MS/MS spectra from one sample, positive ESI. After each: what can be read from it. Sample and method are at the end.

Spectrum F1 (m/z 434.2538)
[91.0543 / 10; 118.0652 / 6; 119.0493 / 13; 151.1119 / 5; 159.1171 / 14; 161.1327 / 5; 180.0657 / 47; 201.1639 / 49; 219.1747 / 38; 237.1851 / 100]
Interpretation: Ion formula C24H36NO6+; adduct and structure open. RT = 158 s.
Peak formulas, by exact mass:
  237.1851: C15H25O2+ loss of C9H11NO4
  219.1747: C15H23O+
  201.1639: C15H21+
  180.0657: C9H10NO3+
  161.1327: C12H17+
  159.1171: C12H15+
  151.1119: C10H15O+
  119.0493: C8H7O+
  118.0652: C8H8N+
  91.0543: C7H7+

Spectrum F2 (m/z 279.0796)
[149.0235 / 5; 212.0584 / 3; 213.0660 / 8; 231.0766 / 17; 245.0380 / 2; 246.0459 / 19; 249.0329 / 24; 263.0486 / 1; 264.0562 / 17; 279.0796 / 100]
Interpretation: Likely formula C13H14N2O3S ([M+H]+, ion C13H15N2O3S+). RT = 152 s.
Possible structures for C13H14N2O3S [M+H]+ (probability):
  6,7,8-trimethoxy-4H-indeno[1,2-d][1,3]thiazol-2-amine, COc1cc2c(c(OC)c1OC)-c1nc(N)sc1C2: 9%
  5,6,7-trimethoxy-4H-indeno[1,2-d][1,3]thiazol-2-amine, COc1cc2c(c(OC)c1OC)Cc1sc(N)nc1-2: 5%
  none of these: 86%
Peak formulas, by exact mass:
  279.0796: C13H15N2O3S+ precursor
  264.0562: C12H12N2O3S+•
  263.0486: C12H11N2O3S+ loss of CH4
  249.0329: C11H9N2O3S+ loss of C2H6
  246.0459: C12H10N2O2S+•
  245.0380: C12H9N2O2S+ loss of CH6O
  231.0766: C12H11N2O3+ loss of CH4S
  213.0660: C12H9N2O2+ loss of CH6OS
  212.0584: C12H8N2O2+•
  149.0235: C8H5O3+ loss of C5H10N2S

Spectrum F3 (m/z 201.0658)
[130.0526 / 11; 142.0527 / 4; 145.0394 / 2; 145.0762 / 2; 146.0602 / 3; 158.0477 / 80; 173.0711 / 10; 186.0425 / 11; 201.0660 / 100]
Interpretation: Ion formula C11H9N2O2+; adduct and structure open. RT = 161 s.
Peak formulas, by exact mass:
  201.0660: C11H9N2O2+ precursor
  186.0425: C10H6N2O2+•
  173.0711: C10H9N2O+ loss of CO
  158.0477: C9H6N2O+•
  130.0526: C8H6N2+•

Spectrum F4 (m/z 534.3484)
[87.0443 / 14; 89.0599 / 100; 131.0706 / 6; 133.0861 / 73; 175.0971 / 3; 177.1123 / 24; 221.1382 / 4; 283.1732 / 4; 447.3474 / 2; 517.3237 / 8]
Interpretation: Likely formula C23H48O12 ([M+NH4]+, ion C23H52NO12+). Likely class: Organooxygen compounds. RT = 150 s.
Possible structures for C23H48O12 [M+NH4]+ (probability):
  CC(O)COCCOCCOCCOCCOCCOCCOCCOCCOCCOCCO: 30%
  COCCOCCOCCOCCOCCOCCOCCOCCOCCOCCOCCO: 28%
  OCCCOCCOCCOCCOCCOCCOCCOCCOCCOCCOCCO: 12%
  CC(CO)OCCOCCOCCOCCOCCOCCOCCOCCOCCOCCO (in silico): 3%
  none of these: 27%
Peak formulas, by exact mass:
  517.3237: C23H49O12+ loss of NH3
  221.1382: C10H21O5+
  177.1123: C8H17O4+
  133.0861: C6H13O3+
  131.0706: C6H11O3+
  89.0599: C4H9O2+
  87.0443: C4H7O2+

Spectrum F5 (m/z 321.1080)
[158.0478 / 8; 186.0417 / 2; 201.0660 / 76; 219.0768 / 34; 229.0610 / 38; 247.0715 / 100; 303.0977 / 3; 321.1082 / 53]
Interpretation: Likely formula C15H16N2O6 ([M+H]+, ion C15H17N2O6+). RT = 151 s.
Possible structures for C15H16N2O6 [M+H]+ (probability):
  COc1cc(C(=O)OCC(O)CO)nc(-c2ccccn2)c1O (in silico): 12%
  none of these: 88%
Peak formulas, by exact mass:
  321.1082: C15H17N2O6+ precursor
  247.0715: C12H11N2O4+ loss of C3H6O2
  229.0610: C12H9N2O3+ loss of C3H8O3
  219.0768: C11H11N2O3+ loss of C4H6O3
  201.0660: C11H9N2O2+ loss of C4H8O4

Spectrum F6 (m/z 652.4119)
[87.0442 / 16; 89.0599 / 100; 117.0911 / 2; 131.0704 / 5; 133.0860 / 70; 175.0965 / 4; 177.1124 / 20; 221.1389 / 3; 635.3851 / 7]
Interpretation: C28H58O15, [M+NH4]+: HO-PEG14-OH or an isomer (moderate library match). OCCOCCOCCOCCOCCOCCOCCOCCOCCOCCOCCOCCOCCOCCO. RT = 153 s.
Peak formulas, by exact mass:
  635.3851: C28H59O15+ loss of NH3
  221.1389: C10H21O5+
  177.1124: C8H17O4+
  175.0965: C8H15O4+
  133.0860: C6H13O3+
  131.0704: C6H11O3+
  117.0911: C6H13O2+
  89.0599: C4H9O2+
  87.0442: C4H7O2+

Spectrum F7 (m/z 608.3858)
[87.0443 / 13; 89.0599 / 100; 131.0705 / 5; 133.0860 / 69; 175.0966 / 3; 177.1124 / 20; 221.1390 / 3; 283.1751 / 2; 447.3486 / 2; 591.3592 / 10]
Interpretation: Level 3: C26H54O14 | [M+NH4]+ | HO-PEG13-OH or isomer | OCCOCCOCCOCCOCCOCCOCCOCCOCCOCCOCCOCCOCCO. RT = 149 s.
Peak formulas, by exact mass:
  221.1390: C10H21O5+
  177.1124: C8H17O4+
  133.0860: C6H13O3+
  89.0599: C4H9O2+
  87.0443: C4H7O2+

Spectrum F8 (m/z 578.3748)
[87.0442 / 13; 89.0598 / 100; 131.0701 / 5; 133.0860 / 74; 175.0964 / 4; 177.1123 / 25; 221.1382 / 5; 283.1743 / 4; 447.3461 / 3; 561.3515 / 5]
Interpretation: Likely formula C25H52O13 ([M+NH4]+, ion C25H56NO13+). Likely class: Organooxygen compounds. RT = 154 s.
Possible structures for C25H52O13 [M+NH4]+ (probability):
  COCCOCCOCCOCCOCCOCCOCCOCCOCCOCCOCCOCCO: 30%
  CC(O)COCCOCCOCCOCCOCCOCCOCCOCCOCCOCCOCCO: 13%
  OCCCOCCOCCOCCOCCOCCOCCOCCOCCOCCOCCOCCO (in silico): 4%
  none of these: 53%
Peak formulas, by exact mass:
  561.3515: C25H53O13+ loss of NH3
  221.1382: C10H21O5+
  177.1123: C8H17O4+
  175.0964: C8H15O4+
  133.0860: C6H13O3+
  131.0701: C6H11O3+
  89.0598: C4H9O2+
  87.0442: C4H7O2+

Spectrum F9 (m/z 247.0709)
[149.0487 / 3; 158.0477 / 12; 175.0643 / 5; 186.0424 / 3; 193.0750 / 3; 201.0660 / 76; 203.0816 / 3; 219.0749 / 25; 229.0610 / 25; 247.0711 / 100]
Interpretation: Likely formula C12H10N2O4 ([M+H]+, ion C12H11N2O4+). RT = 149 s.
Possible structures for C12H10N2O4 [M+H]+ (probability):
  Dipyrimicin A, COc1cc(C(=O)O)nc(-c2ccccn2)c1O: 38%
  COc1cccc2c1OCc1nc(C(=O)O)cn1-2: 5%
  COc1ccc2c(c1)-c1n[nH]c(C(=O)O)c1CO2: 3%
  COC1=CC(=O)c2nc(C(=O)O)cc(C)c2C1=N (in silico): 3%
  none of these: 51%
Peak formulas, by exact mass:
  247.0711: C12H11N2O4+ precursor
  229.0610: C12H9N2O3+ loss of H2O
  203.0816: C11H11N2O2+ loss of CO2
  201.0660: C11H9N2O2+ loss of CH2O2
  158.0477: C9H6N2O+•

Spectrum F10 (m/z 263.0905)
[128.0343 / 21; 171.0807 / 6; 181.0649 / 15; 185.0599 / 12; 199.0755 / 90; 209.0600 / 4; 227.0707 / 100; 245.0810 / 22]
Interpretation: Ion formula C14H15O5+; adduct and structure open. Possibly formed in the source. RT = 148 s.
Peak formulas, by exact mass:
  245.0810: C14H13O4+ loss of H2O
  227.0707: C14H11O3+ loss of 2 H2O
  209.0600: C14H9O2+ loss of 3 H2O
  199.0755: C13H11O2+ loss of CH2O2 + H2O
  185.0599: C12H9O2+ loss of C2H6O3
  181.0649: C13H9O+ loss of CH6O4
  171.0807: C12H11O+ loss of C2H4O4

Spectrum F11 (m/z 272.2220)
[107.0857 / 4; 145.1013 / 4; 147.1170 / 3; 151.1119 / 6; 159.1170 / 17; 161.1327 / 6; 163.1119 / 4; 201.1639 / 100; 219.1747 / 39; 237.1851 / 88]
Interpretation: Likely formula C15H26O3 ([M+NH4]+, ion C15H30NO3+). RT = 159 s.
Peak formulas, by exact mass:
  237.1851: C15H25O2+ loss of H2O + NH3
  219.1747: C15H23O+ loss of 2 H2O + NH3
  201.1639: C15H21+ loss of H9NO3
  161.1327: C12H17+ loss of C3H13NO3
  159.1170: C12H15+ loss of C3H15NO3
  145.1013: C11H13+ loss of C4H17NO3
  107.0857: C8H11+ loss of C7H19NO3

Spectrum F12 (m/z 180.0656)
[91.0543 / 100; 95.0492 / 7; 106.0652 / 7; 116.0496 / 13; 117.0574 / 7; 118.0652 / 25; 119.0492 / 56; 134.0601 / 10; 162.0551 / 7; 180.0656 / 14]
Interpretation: Ion formula C9H10NO3+; adduct and structure open. RT = 156 s.
Peak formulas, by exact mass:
  180.0656: C9H10NO3+ precursor
  162.0551: C9H8NO2+ loss of H2O
  134.0601: C8H8NO+ loss of CH2O2
  119.0492: C8H7O+ loss of CH3NO2
  118.0652: C8H8N+ loss of CH2O3
  116.0496: C8H6N+ loss of CH2O2 + H2O
  106.0652: C7H8N+ loss of C2H2O3
  95.0492: C6H7O+ loss of C3H3NO2
  91.0543: C7H7+ loss of C2H3NO3

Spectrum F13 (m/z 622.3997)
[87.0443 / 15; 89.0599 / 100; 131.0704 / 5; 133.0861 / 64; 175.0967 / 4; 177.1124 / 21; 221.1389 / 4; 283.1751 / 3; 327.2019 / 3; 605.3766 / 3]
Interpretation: Likely formula C27H56O14 ([M+NH4]+, ion C27H60NO14+). Likely class: Organooxygen compounds. RT = 158 s.
Possible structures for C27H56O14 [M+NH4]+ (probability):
  COCCOCCOCCOCCOCCOCCOCCOCCOCCOCCOCCOCCOCCO: 30%
  CC(O)COCCOCCOCCOCCOCCOCCOCCOCCOCCOCCOCCOCCO (in silico): 4%
  none of these: 66%
Peak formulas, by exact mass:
  221.1389: C10H21O5+
  177.1124: C8H17O4+
  175.0967: C8H15O4+
  133.0861: C6H13O3+
  131.0704: C6H11O3+
  89.0599: C4H9O2+
  87.0443: C4H7O2+

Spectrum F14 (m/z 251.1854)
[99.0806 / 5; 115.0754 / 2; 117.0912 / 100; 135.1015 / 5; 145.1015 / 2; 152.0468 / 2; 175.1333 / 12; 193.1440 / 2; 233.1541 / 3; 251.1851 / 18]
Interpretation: Ion formula C12H27O5+; adduct and structure open. Likely class: Organooxygen compounds. RT = 146 s.
Peak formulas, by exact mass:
  251.1851: C12H27O5+ precursor
  175.1333: C9H19O3+ loss of C3H8O2
  135.1015: C6H15O3+ loss of C6H12O2
  117.0912: C6H13O2+ loss of C6H14O3
  99.0806: C6H11O+ loss of C6H16O4

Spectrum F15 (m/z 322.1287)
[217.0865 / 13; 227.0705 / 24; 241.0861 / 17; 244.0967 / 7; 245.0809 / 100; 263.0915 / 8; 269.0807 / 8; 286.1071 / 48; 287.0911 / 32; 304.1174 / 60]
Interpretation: Ion formula C16H20NO6+; adduct and structure open. RT = 153 s.
Peak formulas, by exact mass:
  304.1174: C16H18NO5+ loss of H2O
  287.0911: C16H15O5+ loss of H2O + NH3
  286.1071: C16H16NO4+ loss of 2 H2O
  269.0807: C16H13O4+ loss of 2 H2O + NH3
  263.0915: C14H15O5+ loss of C2H5NO
  245.0809: C14H13O4+ loss of C2H7NO2
  244.0967: C14H14NO3+ loss of C2H6O3
  241.0861: C15H13O3+ loss of CH7NO3
  227.0705: C14H11O3+ loss of C2H9NO3
  217.0865: C13H13O3+ loss of C3H7NO3

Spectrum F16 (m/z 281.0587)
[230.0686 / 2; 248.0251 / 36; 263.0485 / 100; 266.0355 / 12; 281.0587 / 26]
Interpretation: Likely formula C12H12N2O4S ([M+H]+, ion C12H13N2O4S+). RT = 155 s.
Peak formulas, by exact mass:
  281.0587: C12H13N2O4S+ precursor
  266.0355: C11H10N2O4S+•
  263.0485: C12H11N2O3S+ loss of H2O
  248.0251: C11H8N2O3S+•

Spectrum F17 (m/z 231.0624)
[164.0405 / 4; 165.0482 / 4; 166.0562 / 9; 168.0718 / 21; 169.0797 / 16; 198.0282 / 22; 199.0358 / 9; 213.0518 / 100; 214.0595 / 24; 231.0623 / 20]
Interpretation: Likely formula C9H14N2OS2 ([M+H]+, ion C9H15N2OS2+). RT = 152 s.
Peak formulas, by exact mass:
  231.0623: C9H15N2OS2+ precursor
  214.0595: C9H14N2S2+•
  213.0518: C9H13N2S2+ loss of H2O
  199.0358: C8H11N2S2+ loss of CH4O
  198.0282: C8H10N2S2+•
  169.0797: C8H13N2S+ loss of CH2OS
  168.0718: C8H12N2S+•
  165.0482: C8H9N2S+ loss of CH6OS

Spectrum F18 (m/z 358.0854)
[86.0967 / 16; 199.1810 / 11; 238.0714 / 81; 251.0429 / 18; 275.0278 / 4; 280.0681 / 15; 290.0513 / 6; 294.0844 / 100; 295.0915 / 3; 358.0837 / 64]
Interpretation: Unassigned. RT = 160 s

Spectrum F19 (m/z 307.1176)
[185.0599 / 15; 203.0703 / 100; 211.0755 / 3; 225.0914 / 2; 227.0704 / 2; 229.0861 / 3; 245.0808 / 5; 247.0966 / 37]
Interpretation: Likely formula C16H18O6 ([M+H]+, ion C16H19O6+). RT = 158 s.
Possible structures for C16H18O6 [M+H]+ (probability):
  Fogacin, CC1OC(CC(=O)O)Cc2cc3c(c(O)c21)C(=O)CCC3O: 24%
  CC1OC(CC(=O)O)CC2Cc3cccc(O)c3C(=O)C21O (in silico): 12%
  none of these: 64%
Peak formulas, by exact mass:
  247.0966: C14H15O4+ loss of C2H4O2
  245.0808: C14H13O4+ loss of C2H6O2
  203.0703: C12H11O3+ loss of C4H8O3
  185.0599: C12H9O2+ loss of C4H10O4

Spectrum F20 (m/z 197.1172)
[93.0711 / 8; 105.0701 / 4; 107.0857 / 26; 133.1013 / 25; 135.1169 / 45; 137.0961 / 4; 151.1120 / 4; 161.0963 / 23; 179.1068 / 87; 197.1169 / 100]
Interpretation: [M+H]+, C11H16O3, CC1(C)CC(O)CC2(C)OC(=O)C=C12, Loliolide [level 2]. (Organoheterocyclic compounds > Benzofurans). RT = 153 s.
Peak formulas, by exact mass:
  197.1169: C11H17O3+ precursor
  179.1068: C11H15O2+ loss of H2O
  161.0963: C11H13O+ loss of 2 H2O
  151.1120: C10H15O+ loss of CH2O2
  137.0961: C9H13O+ loss of C2H4O2
  135.1169: C10H15+ loss of CH2O3
  133.1013: C10H13+ loss of CH2O2 + H2O
  107.0857: C8H11+ loss of C3H6O3
  105.0701: C8H9+ loss of C3H8O3

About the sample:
Species: Amycolatopsis
Acquired on: Q-Exactive
Preparation in this study: Cell culture extracts analysed by LC-MS/MS on a Q-Exactive instrument.
Study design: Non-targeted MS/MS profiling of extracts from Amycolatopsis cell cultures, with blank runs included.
Method: Q-Exactive LC-MS/MS
Material: cell culture extract
Title: Amycolatopsis Extracts
Keywords: Amycolatopsis, LC-MS/MS, extracts
